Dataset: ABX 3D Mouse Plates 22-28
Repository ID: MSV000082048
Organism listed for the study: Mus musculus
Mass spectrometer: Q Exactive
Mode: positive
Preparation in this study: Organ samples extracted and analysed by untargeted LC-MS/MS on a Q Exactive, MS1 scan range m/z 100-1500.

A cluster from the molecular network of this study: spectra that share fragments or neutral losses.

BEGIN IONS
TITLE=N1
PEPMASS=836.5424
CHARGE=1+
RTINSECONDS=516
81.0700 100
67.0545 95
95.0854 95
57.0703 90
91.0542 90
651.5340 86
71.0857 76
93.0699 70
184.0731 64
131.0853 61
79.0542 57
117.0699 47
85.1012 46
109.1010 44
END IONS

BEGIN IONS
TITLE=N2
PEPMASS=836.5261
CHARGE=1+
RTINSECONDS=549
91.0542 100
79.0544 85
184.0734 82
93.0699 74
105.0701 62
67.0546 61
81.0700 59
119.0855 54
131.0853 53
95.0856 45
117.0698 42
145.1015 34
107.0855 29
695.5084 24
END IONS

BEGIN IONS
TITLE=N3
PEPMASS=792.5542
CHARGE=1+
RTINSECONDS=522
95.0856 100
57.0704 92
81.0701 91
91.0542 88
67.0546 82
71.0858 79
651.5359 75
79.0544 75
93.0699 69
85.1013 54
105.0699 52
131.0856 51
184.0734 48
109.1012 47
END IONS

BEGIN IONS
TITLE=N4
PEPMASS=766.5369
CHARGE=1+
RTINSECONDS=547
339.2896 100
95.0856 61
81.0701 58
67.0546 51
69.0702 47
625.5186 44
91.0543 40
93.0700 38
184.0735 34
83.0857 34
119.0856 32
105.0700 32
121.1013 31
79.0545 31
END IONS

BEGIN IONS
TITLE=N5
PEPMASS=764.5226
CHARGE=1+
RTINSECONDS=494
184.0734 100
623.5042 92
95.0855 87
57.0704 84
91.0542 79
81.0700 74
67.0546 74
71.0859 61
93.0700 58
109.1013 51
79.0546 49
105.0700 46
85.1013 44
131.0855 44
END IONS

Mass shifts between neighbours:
N1 vs N3: delta m/z 43.9882, +CO2
N3 vs N5: delta m/z 28.0316, +C2H4
N3 vs N4: delta m/z 26.0173, +C2H2
N2 vs N5: delta m/z 72.0034, +C6

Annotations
N1: PS 40:6, C46H78NO10P, [M+H]+; phosphatidylserine by its class-specific fragments.
N3: The ion is C45H79NO8P+. Likely class: Glycerophospholipids.
N5: The ion is C43H75NO8P+. Likely class: Glycerophospholipids.
N4: The ion is C43H77NO8P+. Likely class: Glycerophospholipids.
N2: The ion is C49H75NO8P+. Likely class: Glycerophospholipids.
